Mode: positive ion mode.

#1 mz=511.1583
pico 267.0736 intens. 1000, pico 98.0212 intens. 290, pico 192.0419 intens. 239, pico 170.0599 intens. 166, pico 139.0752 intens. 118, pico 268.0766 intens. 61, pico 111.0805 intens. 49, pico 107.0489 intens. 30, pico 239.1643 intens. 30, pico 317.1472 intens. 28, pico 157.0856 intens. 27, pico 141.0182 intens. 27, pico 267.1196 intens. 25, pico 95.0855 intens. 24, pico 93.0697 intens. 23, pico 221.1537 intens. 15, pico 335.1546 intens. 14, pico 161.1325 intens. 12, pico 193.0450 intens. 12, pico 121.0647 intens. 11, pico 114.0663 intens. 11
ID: Ion formula C26H24N4NaO6+; adduct and structure open. (p = 0.92). RT 3.1 min.
Peak assignments: 98.0212 C2H5NNaO2+; 111.0805 C7H11O+; 139.0752 C8H11O2+; 170.0599 C11H8NO+; 192.0419 C11H7NNaO+; 267.0736 C13H12N2NaO3+

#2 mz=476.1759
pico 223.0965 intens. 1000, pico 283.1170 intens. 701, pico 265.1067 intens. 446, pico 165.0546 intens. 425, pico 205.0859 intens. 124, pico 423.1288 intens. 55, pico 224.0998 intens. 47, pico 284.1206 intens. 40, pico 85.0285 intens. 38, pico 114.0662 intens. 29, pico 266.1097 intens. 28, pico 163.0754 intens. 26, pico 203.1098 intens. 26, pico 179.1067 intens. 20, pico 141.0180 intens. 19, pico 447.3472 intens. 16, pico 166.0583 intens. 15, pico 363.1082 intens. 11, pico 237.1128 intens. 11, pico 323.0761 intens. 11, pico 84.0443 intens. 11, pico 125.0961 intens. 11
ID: Likely formula C20H26O12 ([M+NH4]+, ion C20H30NO12+). (p = 0.99). RT 3.2 min.
Peak assignments: 165.0546 C9H9O3+; 205.0859 C12H13O3+; 223.0965 C12H15O4+; 265.1067 C14H17O5+; 283.1170 C14H19O6+; 423.1288 C20H23O10+ loss of 2 H2O + NH3

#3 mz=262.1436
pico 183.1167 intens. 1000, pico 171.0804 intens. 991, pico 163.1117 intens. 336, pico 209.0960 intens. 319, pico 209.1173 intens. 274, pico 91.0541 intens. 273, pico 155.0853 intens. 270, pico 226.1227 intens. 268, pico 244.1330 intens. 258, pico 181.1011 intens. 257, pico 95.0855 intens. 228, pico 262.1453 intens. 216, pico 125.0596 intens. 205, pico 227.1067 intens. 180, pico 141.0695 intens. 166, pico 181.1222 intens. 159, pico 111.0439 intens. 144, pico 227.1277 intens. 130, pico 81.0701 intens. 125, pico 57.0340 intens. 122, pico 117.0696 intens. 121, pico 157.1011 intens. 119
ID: Ion formula C15H20NO3+; adduct and structure open. (p = 0.99). RT 3.2 min.
Peak assignments: 57.0340 C3H5O+; 81.0701 C6H9+; 91.0541 C7H7+; 95.0855 C7H11+; 111.0439 C6H7O2+; 117.0696 C9H9+; 125.0596 C7H9O2+; 141.0695 C11H9+; 155.0853 C12H11+; 157.1011 C12H13+; 163.1117 C11H15O+ loss of C4H5NO2; 171.0804 C12H11O+ loss of C3H9NO2; 181.1011 C14H13+ loss of CH7NO3; 181.1222 C11H17O2+ loss of C4H3NO; 183.1167 C14H15+ loss of CH5NO3; 209.0960 C15H13O+ loss of 2 H2O + NH3; 209.1173 C12H17O3+ loss of C3H3N; 226.1227 C15H16NO+ loss of 2 H2O; 227.1067 C15H15O2+ loss of H2O + NH3; 244.1330 C15H18NO2+ loss of H2O; 262.1453 C15H20NO3+ (precursor)

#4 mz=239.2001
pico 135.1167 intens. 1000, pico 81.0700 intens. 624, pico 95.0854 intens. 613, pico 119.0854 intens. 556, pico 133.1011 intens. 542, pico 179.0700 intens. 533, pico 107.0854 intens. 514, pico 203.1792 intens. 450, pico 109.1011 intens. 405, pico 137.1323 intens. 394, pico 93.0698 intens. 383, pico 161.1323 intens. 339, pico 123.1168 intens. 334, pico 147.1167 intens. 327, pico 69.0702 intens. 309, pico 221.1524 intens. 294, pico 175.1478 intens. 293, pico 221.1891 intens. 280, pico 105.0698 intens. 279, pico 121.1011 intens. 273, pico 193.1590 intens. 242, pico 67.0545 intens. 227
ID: Ion formula C15H27O2+; adduct and structure open. (p = 1.00). RT 3.6 min.
Peak assignments: 67.0545 C5H7+; 69.0702 C5H9+; 81.0700 C6H9+; 93.0698 C7H9+; 95.0854 C7H11+; 105.0698 C8H9+; 107.0854 C8H11+; 109.1011 C8H13+; 119.0854 C9H11+; 121.1011 C9H13+; 123.1168 C9H15+; 135.1167 C10H15+; 137.1323 C10H17+; 161.1323 C12H17+ loss of C3H10O2; 175.1478 C13H19+ loss of C2H8O2; 193.1590 C13H21O+ loss of C2H6O; 203.1792 C15H23+ loss of 2 H2O; 221.1891 C15H25O+ loss of H2O

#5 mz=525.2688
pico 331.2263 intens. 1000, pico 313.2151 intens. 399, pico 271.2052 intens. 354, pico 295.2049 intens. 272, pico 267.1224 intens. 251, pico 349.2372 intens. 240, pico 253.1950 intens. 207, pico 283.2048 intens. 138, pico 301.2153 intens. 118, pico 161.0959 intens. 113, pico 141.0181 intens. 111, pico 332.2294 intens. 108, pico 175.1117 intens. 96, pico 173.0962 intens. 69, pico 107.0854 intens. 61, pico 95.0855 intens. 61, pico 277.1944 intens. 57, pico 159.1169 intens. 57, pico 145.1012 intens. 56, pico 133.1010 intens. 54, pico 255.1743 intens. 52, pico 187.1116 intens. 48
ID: Likely formula C27H40O10 ([M+H]+, ion C27H41O10+). (p = 0.92). RT 3.6 min.
Peak assignments: 95.0855 C7H11+; 107.0854 C8H11+; 133.1010 C10H13+; 141.0181 C6H5O4+; 145.1012 C11H13+; 159.1169 C12H15+; 161.0959 C11H13O+; 173.0962 C12H13O+; 175.1117 C12H15O+; 187.1116 C13H15O+; 253.1950 C19H25+; 255.1743 C18H23O+; 267.1224 C14H19O5+; 271.2052 C19H27O+; 277.1944 C21H25+; 283.2048 C20H27O+; 295.2049 C21H27O+; 301.2153 C20H29O2+; 313.2151 C21H29O2+; 331.2263 C21H31O3+; 349.2372 C21H33O4+
Structure candidates, most likely first: CC12CC(=O)C3C(CCC4CC(OC5OC(C(=O)O)C(O)C(O)C5O)CCC43C)C1CCC2C(=O)CO as [M+H]+ 17%; Cortolone-3-glucuronide, CC12CC(OC3OC(C(=O)O)C(O)C(O)C3O)CCC1CCC1C2C(=O)CC2(C)C1CCC2(O)C(O)CO as [M+H-H2O]+ 11%; CC12CC(=O)C3C(CCC4CC(O)CCC43C)C1CCC2C(=O)COC1OC(C(=O)O)C(O)C(O)C1O as [M+H]+ 10%; other 62%

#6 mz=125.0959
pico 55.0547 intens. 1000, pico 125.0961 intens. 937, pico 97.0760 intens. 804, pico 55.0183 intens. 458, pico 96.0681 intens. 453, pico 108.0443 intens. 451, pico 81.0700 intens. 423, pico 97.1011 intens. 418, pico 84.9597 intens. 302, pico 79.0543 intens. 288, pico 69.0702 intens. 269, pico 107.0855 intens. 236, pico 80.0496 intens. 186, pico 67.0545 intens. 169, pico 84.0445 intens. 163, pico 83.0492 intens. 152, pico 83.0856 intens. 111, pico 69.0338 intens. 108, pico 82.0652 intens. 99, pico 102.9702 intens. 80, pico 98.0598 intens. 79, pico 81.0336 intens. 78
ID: Ion formula C8H13O+; adduct and structure open. (p = 1.00). RT 3.3 min.
Peak assignments: 55.0183 C3H3O+ loss of C5H10; 55.0547 C4H7+ loss of C4H6O; 67.0545 C5H7+ loss of C3H6O; 69.0338 C4H5O+ loss of C4H8; 69.0702 C5H9+ loss of C3H4O; 79.0543 C6H7+ loss of C2H6O; 81.0336 C5H5O+ loss of C3H8; 81.0700 C6H9+ loss of C2H4O; 83.0492 C5H7O+ loss of C3H6; 83.0856 C6H11+ loss of C2H2O; 97.1011 C7H13+ loss of CO; 107.0855 C8H11+ loss of H2O; 125.0961 C8H13O+ (precursor)

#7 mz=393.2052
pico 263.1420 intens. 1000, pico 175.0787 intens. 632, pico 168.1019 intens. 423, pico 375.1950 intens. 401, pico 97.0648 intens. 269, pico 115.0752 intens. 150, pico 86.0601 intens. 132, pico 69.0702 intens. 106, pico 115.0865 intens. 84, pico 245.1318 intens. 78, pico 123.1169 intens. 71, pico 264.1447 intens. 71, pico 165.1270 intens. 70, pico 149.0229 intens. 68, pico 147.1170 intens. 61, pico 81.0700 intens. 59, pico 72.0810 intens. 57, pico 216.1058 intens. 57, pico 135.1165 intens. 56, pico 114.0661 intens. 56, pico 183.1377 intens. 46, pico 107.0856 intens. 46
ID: Likely formula C17H32N2O6S ([M+H]+, ion C17H33N2O6S+). (p = 0.99). RT 3.4 min.
Peak assignments: 69.0702 C5H9+; 72.0810 C4H10N+; 81.0700 C6H9+; 86.0601 C4H8NO+; 97.0648 C6H9O+; 107.0856 C8H11+; 115.0752 C6H11O2+; 115.0865 C5H11N2O+; 123.1169 C9H15+; 135.1165 C10H15+; 147.1170 C11H15+; 149.0229 C8H5O3+; 165.1270 C11H17O+; 168.1019 C9H14NO2+; 175.0787 C8H15O2S+; 183.1377 C11H19O2+; 216.1058 C10H18NO2S+; 245.1318 C11H21N2O2S+; 263.1420 C11H23N2O3S+; 375.1950 C17H31N2O5S+ loss of H2O

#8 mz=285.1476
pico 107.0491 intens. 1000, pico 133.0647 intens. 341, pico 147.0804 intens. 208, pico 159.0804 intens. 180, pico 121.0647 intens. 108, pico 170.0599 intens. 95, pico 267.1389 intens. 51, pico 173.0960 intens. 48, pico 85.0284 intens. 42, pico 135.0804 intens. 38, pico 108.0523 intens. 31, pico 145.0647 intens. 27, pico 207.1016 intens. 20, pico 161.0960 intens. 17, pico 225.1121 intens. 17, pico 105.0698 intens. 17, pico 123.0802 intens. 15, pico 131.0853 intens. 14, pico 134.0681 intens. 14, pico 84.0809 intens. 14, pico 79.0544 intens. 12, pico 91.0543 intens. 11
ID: Enterodiol, C18H22O4, [M+H-H2O]+, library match (level 2). SMILES OCC(Cc1cccc(O)c1)C(CO)Cc1cccc(O)c1. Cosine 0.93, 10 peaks. RT 3.1 min.
Peak assignments: 79.0544 C6H7+; 91.0543 C7H7+ benzyl/tropylium; 105.0698 C8H9+; 107.0491 C7H7O+ (piece *Cc1cccc(O)c1); 121.0647 C8H9O+; 131.0853 C10H11+; 133.0647 C9H9O+; 135.0804 C9H11O+; 145.0647 C10H9O+; 147.0804 C10H11O+; 159.0804 C11H11O+; 161.0960 C11H13O+; 173.0960 C12H13O+; 267.1389 C18H19O2+ loss of H2O

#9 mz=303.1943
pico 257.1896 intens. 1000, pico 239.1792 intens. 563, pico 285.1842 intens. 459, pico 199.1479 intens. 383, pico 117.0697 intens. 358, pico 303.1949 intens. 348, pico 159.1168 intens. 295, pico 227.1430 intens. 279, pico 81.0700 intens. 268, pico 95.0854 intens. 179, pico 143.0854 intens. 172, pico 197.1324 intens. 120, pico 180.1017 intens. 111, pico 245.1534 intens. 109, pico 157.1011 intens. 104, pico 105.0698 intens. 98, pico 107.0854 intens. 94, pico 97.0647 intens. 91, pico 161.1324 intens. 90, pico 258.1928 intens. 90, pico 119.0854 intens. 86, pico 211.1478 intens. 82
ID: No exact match. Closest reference: Damsin, C=C1C(=O)OC2C1CCC(C)C1CCC(=O)C12C ([M+H]+ 249.1485), shifted by +54.0470 (+C4H6). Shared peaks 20, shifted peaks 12. That gives C19H26O3 ([M+H]+). The link is tentative. RT 3.6 min.
Peak assignments: 81.0700 C6H9+; 95.0854 C7H11+; 97.0647 C6H9O+; 105.0698 C8H9+; 107.0854 C8H11+; 117.0697 C9H9+; 119.0854 C9H11+; 143.0854 C11H11+; 157.1011 C12H13+; 159.1168 C12H15+; 161.1324 C12H17+; 197.1324 C15H17+; 199.1479 C15H19+; 211.1478 C16H19+ loss of C3H8O3; 227.1430 C16H19O+ loss of C3H8O2; 239.1792 C18H23+ loss of CH2O2 + H2O; 245.1534 C16H21O2+ loss of C3H6O; 257.1896 C18H25O+ loss of CH2O2; 285.1842 C19H25O2+ loss of H2O; 303.1949 C19H27O3+ (precursor)

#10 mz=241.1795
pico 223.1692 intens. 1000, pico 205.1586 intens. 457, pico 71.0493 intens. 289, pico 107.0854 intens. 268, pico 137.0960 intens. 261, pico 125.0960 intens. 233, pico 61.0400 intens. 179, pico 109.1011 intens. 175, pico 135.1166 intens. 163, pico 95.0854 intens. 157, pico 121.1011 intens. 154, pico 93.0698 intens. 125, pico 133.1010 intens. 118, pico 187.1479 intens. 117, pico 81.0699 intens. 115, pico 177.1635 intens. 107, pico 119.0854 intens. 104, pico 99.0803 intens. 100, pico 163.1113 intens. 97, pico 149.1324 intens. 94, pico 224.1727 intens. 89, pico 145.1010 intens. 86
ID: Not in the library, but it fragments like FA 18:2;O offset by -56.0626 = -C4H8. (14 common, 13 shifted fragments) Ion C14H25O3+, neutral C14H24O3. The link is tentative. RT 3.3 min.
Peak assignments: 71.0493 C4H7O+; 81.0699 C6H9+; 93.0698 C7H9+; 95.0854 C7H11+; 99.0803 C6H11O+; 107.0854 C8H11+; 109.1011 C8H13+; 119.0854 C9H11+; 121.1011 C9H13+; 125.0960 C8H13O+; 135.1166 C10H15+; 145.1010 C11H13+ loss of C3H12O3; 149.1324 C11H17+ loss of C3H8O3; 163.1113 C11H15O+ loss of C3H10O2; 177.1635 C13H21+ loss of CH2O2 + H2O; 187.1479 C14H19+ loss of 3 H2O; 205.1586 C14H21O+ loss of 2 H2O; 223.1692 C14H23O2+ loss of H2O

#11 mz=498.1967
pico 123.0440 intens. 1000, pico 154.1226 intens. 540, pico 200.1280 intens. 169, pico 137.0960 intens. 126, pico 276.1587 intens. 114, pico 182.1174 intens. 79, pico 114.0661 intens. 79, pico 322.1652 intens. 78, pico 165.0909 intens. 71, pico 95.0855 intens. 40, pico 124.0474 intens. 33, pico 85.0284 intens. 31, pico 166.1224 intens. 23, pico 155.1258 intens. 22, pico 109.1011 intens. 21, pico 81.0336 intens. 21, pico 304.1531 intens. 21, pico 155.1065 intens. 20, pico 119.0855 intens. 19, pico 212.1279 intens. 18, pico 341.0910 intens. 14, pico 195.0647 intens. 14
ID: Likely formula C23H31NO11 ([M+H]+, ion C23H32NO11+). (p = 0.97). RT 3.2 min.
Peak assignments: 123.0440 C7H7O2+; 137.0960 C9H13O+; 154.1226 C9H16NO+; 165.0909 C10H13O2+; 182.1174 C10H16NO2+; 200.1280 C10H18NO3+; 276.1587 C16H22NO3+; 322.1652 C17H24NO5+

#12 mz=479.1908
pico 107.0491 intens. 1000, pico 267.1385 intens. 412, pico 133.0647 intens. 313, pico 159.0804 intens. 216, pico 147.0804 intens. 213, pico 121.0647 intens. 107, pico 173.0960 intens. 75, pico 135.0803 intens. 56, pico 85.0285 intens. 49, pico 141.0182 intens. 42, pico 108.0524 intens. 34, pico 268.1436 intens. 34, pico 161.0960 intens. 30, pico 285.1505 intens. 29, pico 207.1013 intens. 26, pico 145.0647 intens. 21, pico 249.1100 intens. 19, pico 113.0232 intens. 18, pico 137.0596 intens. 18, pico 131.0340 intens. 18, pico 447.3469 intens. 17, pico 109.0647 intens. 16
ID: Likely formula C24H30O10 ([M+H]+, ion C24H31O10+). Likely class: Lignan glycosides. (p = 0.96). RT 3.1 min.
Peak assignments: 85.0285 C4H5O2+; 107.0491 C7H7O+; 121.0647 C8H9O+; 133.0647 C9H9O+; 135.0803 C9H11O+; 141.0182 C6H5O4+; 147.0804 C10H11O+; 159.0804 C11H11O+; 173.0960 C12H13O+; 267.1385 C18H19O2+
Structure candidates for C24H30O10 [M+H]+, most likely first: Enterodiol glucuronide, O=C(O)C1OC(Oc2cccc(CC(CO)C(CO)Cc3cccc(O)c3)c2)C(O)C(O)C1O 11%; other 89%

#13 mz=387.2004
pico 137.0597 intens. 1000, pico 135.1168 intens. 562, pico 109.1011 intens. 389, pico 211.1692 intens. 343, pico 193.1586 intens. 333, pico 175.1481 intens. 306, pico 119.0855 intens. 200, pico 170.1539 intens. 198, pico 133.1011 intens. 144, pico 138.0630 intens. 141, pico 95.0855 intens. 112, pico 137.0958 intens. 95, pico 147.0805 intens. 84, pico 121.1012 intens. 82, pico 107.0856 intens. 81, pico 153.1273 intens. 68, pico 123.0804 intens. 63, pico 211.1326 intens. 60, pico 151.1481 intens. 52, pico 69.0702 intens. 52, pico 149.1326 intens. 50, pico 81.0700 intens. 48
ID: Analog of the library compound (CC1=C(CCC(C)OC2OC(CO)C(O)C(O)C2O)C(C)(C)CC(=O)C1); mass difference +13.9793, +O -H2. (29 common, 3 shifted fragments) Likely C19H30O8, observed as [M+H]+. Suggests CH2 oxidized to a carbonyl. Treat the relationship as a lead only. RT 3.4 min.
Peak assignments: 81.0700 C6H9+; 95.0855 C7H11+; 107.0856 C8H11+; 109.1011 C8H13+; 119.0855 C9H11+; 121.1012 C9H13+; 123.0804 C8H11O+; 133.1011 C10H13+; 135.1168 C10H15+; 137.0597 C8H9O2+; 137.0958 C9H13O+; 147.0805 C10H11O+; 149.1326 C11H17+; 151.1481 C11H19+; 153.1273 C10H17O+; 175.1481 C13H19+; 193.1586 C13H21O+; 211.1692 C13H23O2+

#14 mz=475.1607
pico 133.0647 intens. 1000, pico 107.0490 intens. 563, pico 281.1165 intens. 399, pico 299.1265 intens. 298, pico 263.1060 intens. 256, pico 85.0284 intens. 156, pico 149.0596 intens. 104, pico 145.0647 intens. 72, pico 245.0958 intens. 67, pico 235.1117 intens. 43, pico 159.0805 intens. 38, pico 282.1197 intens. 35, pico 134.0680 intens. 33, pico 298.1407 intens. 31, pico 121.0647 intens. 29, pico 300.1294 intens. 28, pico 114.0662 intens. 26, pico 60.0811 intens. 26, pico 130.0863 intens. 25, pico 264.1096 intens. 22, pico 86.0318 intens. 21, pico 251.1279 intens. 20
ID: Likely formula C24H26O10 ([M+H]+, ion C24H27O10+). (p = 0.98). RT 3.5 min.
Peak assignments: 85.0284 C4H5O2+; 107.0490 C7H7O+; 133.0647 C9H9O+; 145.0647 C10H9O+; 149.0596 C9H9O2+; 235.1117 C17H15O+; 245.0958 C18H13O+; 263.1060 C18H15O2+; 281.1165 C18H17O3+; 299.1265 C18H19O4+
Structure candidates for C24H26O10 [M+H]+, most likely first: Enterolactone 3''-glucuronide, O=C1OCC(Cc2cccc(OC3OC(C(=O)O)C(O)C(O)C3O)c2)C1Cc1cccc(O)c1 36%; Enterolactone 3'-glucuronide, O=C1OCC(Cc2cccc(O)c2)C1Cc1cccc(OC2OC(C(=O)O)C(O)C(O)C2O)c1 32%; other 32%

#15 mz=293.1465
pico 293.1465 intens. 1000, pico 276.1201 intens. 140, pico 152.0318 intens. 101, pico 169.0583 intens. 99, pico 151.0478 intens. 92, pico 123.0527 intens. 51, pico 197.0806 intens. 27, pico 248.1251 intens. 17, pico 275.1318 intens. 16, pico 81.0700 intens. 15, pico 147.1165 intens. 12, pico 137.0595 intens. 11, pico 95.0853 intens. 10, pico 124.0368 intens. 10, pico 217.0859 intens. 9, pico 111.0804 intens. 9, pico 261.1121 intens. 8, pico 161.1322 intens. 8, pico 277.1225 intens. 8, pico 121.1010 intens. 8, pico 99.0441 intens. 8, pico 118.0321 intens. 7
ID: Level 3: related to the [M+Na]+ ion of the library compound, CCCC(=O)NC(CCC(N)=O)C(=O)O, with +C4H6 (+54.0470 Da). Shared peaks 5, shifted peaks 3. Ion C13H22N2NaO4+, neutral C13H22N2O4. The scaffold is a hypothesis. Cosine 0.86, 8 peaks. RT 3.4 min.
Peak assignments: 123.0527 C4H8N2NaO+; 124.0368 C4H7NNaO2+; 151.0478 C5H8N2NaO2+; 152.0318 C5H7NNaO3+; 169.0583 C5H10N2NaO3+; 248.1251 C12H19NNaO3+ loss of CH3NO; 276.1201 C13H19NNaO4+ loss of NH3; 293.1465 C13H22N2NaO4+ (precursor)

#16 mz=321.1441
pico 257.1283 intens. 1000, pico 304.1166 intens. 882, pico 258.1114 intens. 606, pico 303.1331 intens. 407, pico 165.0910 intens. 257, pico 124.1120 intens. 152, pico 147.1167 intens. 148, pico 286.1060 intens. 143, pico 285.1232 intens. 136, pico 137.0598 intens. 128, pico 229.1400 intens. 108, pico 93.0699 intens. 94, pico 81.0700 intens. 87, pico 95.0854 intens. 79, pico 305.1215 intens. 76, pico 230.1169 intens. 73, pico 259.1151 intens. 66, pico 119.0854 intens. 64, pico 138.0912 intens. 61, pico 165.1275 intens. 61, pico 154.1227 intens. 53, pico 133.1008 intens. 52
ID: Ion formula C16H21N2O5+; adduct and structure open. (p = 0.97). RT 3.4 min.
Peak assignments: 81.0700 C6H9+; 93.0699 C7H9+; 95.0854 C7H11+; 119.0854 C9H11+; 124.1120 C8H14N+; 133.1008 C10H13+; 137.0598 C8H9O2+; 138.0912 C8H12NO+; 147.1167 C11H15+; 154.1227 C9H16NO+; 165.0910 C10H13O2+; 165.1275 C11H17O+; 230.1169 C14H16NO2+ loss of C2H5NO3; 257.1283 C15H17N2O2+ loss of CH2O2 + H2O; 258.1114 C15H16NO3+ loss of CH5NO2; 285.1232 C16H17N2O3+ loss of 2 H2O; 286.1060 C16H16NO4+ loss of H2O + NH3; 303.1331 C16H19N2O4+ loss of H2O; 304.1166 C16H18NO5+ loss of NH3

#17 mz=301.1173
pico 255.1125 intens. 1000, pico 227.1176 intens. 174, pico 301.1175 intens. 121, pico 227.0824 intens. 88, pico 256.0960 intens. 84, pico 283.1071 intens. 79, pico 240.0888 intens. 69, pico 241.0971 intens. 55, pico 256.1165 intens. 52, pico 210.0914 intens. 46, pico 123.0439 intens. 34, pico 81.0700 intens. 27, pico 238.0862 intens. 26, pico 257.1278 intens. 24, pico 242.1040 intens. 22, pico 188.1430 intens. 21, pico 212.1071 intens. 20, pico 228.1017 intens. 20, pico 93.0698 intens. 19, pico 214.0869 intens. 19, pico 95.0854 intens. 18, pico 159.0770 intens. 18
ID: Likely formula C16H16N2O4 ([M+H]+, ion C16H17N2O4+). (p = 0.81). RT 3.3 min.
Peak assignments: 210.0914 C14H12NO+ loss of C2H5NO3; 227.0824 C13H11N2O2+ loss of C3H6O2; 227.1176 C14H15N2O+ loss of C2H2O3; 241.0971 C14H13N2O2+ loss of C2H4O2; 255.1125 C15H15N2O2+ loss of CH2O2; 256.0960 C15H14NO3+ loss of CH3NO; 283.1071 C16H15N2O3+ loss of H2O; 301.1175 C16H17N2O4+ (precursor)
Structure candidates for C16H16N2O4 [M+H]+, most likely first: C=CC1=C(C)C(=CC2=C(C)C(=CCC(=O)O)C(=O)N2)NC1=O (in silico) 5%; C=CC1=C(C)C(=O)NC1=CC1=C(C)C(=CCC(=O)O)C(=O)N1 (in silico) 5%; other 90%

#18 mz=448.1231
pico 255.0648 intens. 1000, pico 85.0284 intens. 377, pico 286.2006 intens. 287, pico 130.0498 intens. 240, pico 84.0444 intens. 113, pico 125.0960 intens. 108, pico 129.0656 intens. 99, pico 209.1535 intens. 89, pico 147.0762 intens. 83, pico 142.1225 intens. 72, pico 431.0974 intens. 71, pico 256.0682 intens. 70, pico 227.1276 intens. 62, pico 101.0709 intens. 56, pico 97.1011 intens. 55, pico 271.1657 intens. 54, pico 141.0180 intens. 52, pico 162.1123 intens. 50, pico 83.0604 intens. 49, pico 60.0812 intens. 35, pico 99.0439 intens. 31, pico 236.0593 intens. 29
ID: Ion formula C21H22NO10+; adduct and structure open. (p = 0.97). RT 3.0 min.
Peak assignments: 85.0284 C4H5O2+; 97.1011 C7H13+; 125.0960 C8H13O+; 141.0180 C6H5O4+; 255.0648 C15H11O4+; 431.0974 C21H19O10+ loss of NH3

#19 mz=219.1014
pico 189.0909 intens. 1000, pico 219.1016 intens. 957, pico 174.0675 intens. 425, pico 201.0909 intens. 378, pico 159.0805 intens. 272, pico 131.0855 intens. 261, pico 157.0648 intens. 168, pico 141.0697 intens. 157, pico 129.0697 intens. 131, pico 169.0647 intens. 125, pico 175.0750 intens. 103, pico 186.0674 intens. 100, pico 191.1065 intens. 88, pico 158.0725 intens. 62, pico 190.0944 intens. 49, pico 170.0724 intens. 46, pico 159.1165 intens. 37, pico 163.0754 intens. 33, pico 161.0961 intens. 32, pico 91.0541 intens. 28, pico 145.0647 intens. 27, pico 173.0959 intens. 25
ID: Ion formula C13H15O3+; adduct and structure open. (p = 1.00). RT 3.4 min.
Peak assignments: 129.0697 C10H9+ loss of C3H6O3; 131.0855 C10H11+ loss of C3H4O3; 141.0697 C11H9+ loss of C2H6O3; 157.0648 C11H9O+ loss of C2H6O2; 159.0805 C11H11O+ loss of C2H4O2; 169.0647 C12H9O+ loss of CH6O2; 174.0675 C11H10O2+•; 175.0750 C11H11O2+ loss of C2H4O; 189.0909 C12H13O2+ loss of CH2O; 191.1065 C12H15O2+ loss of CO; 201.0909 C13H13O2+ loss of H2O; 219.1016 C13H15O3+ (precursor)

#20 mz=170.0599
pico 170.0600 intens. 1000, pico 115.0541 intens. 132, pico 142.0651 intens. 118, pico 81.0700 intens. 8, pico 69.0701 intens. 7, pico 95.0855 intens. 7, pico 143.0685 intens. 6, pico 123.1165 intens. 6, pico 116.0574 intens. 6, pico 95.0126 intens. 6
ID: Ion formula C11H8NO+; adduct and structure open. (p = 1.00). RT 3.1 min.
Peak assignments: 115.0541 C9H7+ loss of C2HNO; 142.0651 C10H8N+ loss of CO; 170.0600 C11H8NO+ (precursor)
Structure candidates for C11H9NO2 [M+H-H2O]+, most likely first: Indoleacrylic acid, O=C(O)C=Cc1c[nH]c2ccccc12 30%; 3-amino-2-naphthoic acid, Nc1cc2ccccc2cc1C(=O)O 4%; other 66%

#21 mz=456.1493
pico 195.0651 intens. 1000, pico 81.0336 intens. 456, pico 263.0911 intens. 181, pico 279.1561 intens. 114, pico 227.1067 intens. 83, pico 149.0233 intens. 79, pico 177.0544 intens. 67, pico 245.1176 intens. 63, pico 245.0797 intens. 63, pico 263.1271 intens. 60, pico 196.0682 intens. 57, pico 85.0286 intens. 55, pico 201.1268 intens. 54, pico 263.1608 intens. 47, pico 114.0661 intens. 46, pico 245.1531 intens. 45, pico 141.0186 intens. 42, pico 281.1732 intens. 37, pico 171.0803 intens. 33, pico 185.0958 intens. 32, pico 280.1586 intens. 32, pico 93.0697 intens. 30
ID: Likely formula C20H22O11 ([M+NH4]+, ion C20H26NO11+). (p = 0.94). RT 3.5 min.
Peak assignments: 81.0336 C5H5O+; 85.0286 C4H5O2+; 141.0186 C6H5O4+; 149.0233 C8H5O3+; 177.0544 C10H9O3+; 195.0651 C10H11O4+; 201.1268 C14H17O+; 227.1067 C15H15O2+; 245.0797 C14H13O4+; 245.1176 C15H17O3+; 245.1531 C16H21O2+; 263.0911 C14H15O5+; 263.1271 C15H19O4+

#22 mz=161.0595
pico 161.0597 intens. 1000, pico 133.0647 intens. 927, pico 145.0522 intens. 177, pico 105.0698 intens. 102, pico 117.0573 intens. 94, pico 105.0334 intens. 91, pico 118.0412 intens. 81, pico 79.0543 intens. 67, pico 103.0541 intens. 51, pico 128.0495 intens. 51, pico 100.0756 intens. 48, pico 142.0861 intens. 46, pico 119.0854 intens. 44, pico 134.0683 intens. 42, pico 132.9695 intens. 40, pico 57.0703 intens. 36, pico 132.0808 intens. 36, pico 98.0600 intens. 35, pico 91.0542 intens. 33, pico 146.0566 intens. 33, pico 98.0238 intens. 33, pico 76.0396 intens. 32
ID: Ion formula C10H9O2+; adduct and structure open. (p = 1.00). RT 3.2 min.
Peak assignments: 79.0543 C6H7+ loss of C4H2O2; 103.0541 C8H7+ loss of C2H2O2; 105.0334 C7H5O+ loss of C3H4O; 105.0698 C8H9+ loss of C2O2; 133.0647 C9H9O+ loss of CO; 161.0597 C10H9O2+ (precursor)
Structure candidates for C10H10O3 [M+H-H2O]+, most likely first: 4-Methoxycinnamic acid, COc1ccc(C=CC(=O)O)cc1 28%; Methyl 4-hydroxycinnamate, COC(=O)C=Cc1ccc(O)cc1 4%; other 68%

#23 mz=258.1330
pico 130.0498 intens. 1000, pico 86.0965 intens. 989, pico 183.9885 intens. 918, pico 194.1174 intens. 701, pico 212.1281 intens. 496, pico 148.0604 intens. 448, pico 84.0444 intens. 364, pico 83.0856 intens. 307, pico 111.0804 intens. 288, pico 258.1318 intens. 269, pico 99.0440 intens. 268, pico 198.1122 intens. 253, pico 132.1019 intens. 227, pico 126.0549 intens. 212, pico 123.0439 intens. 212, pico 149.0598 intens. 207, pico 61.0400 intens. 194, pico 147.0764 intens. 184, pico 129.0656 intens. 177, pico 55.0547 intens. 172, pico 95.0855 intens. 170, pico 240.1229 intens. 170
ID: Likely formula C12H19NO5 ([M+H]+, ion C12H20NO5+). (p = 0.95). RT 3.0 min.
Peak assignments: 55.0547 C4H7+; 83.0856 C6H11+; 84.0444 C4H6NO+; 86.0965 C5H12N+; 95.0855 C7H11+; 99.0440 C5H7O2+; 111.0804 C7H11O+; 123.0439 C7H7O2+; 126.0549 C6H8NO2+; 130.0498 C5H8NO3+; 132.1019 C6H14NO2+; 148.0604 C5H10NO4+; 149.0598 C9H9O2+; 194.1174 C11H16NO2+ loss of CH2O2 + H2O; 198.1122 C10H16NO3+ loss of C2H4O2; 212.1281 C11H18NO3+ loss of CH2O2; 240.1229 C12H18NO4+ loss of H2O; 258.1318 C12H20NO5+ (precursor)
Structure candidates for C12H19NO5 [M+H]+, most likely first: 2-[[(E)-hept-2-enoyl]amino]pentanedioic acid, CCCCC=CC(=O)NC(CCC(=O)O)C(=O)O 18%; CCC(C)C(NC(=O)CC=CCC(=O)O)C(=O)O (in silico) 3%; other 79%

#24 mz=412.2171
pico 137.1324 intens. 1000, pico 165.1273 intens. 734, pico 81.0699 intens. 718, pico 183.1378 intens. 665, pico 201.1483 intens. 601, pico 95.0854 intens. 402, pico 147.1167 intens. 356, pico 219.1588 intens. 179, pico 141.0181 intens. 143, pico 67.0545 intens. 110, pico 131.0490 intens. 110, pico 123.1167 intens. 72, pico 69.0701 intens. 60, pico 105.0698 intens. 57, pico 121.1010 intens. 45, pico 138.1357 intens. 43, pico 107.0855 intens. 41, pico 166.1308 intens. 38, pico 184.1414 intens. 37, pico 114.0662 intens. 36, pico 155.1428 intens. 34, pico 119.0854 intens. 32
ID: Likely formula C17H30O10 ([M+NH4]+, ion C17H34NO10+). (p = 0.99). RT 3.0 min.
Peak assignments: 67.0545 C5H7+; 69.0701 C5H9+; 81.0699 C6H9+; 95.0854 C7H11+; 105.0698 C8H9+; 107.0855 C8H11+; 121.1010 C9H13+; 123.1167 C9H15+; 131.0490 C9H7O+; 137.1324 C10H17+; 141.0181 C6H5O4+; 147.1167 C11H15+; 165.1273 C11H17O+; 183.1378 C11H19O2+; 201.1483 C11H21O3+; 219.1588 C11H23O4+

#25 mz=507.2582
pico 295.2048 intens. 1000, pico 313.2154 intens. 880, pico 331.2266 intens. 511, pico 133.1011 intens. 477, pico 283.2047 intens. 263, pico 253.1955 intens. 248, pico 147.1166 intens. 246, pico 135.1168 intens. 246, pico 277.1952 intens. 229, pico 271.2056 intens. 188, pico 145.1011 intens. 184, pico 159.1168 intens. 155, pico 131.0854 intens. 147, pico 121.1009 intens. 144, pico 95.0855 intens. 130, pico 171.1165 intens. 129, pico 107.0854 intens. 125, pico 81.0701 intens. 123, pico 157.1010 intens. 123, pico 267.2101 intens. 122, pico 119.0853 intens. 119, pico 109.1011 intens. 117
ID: Ion formula C27H39O9+; adduct and structure open. (p = 0.92). RT 3.6 min.
Peak assignments: 81.0701 C6H9+; 95.0855 C7H11+; 107.0854 C8H11+; 109.1011 C8H13+; 119.0853 C9H11+; 121.1009 C9H13+; 131.0854 C10H11+; 133.1011 C10H13+; 135.1168 C10H15+; 145.1011 C11H13+; 147.1166 C11H15+; 157.1010 C12H13+; 159.1168 C12H15+; 171.1165 C13H15+; 253.1955 C19H25+; 267.2101 C20H27+; 271.2056 C19H27O+; 277.1952 C21H25+; 283.2047 C20H27O+; 295.2048 C21H27O+; 313.2154 C21H29O2+; 331.2266 C21H31O3+

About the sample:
Organism or sample type: Homo sapiens
MS platform: Q Exactive
Sample: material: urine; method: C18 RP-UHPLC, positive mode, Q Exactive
Dataset: IIN - Seed Urine Data
Accession: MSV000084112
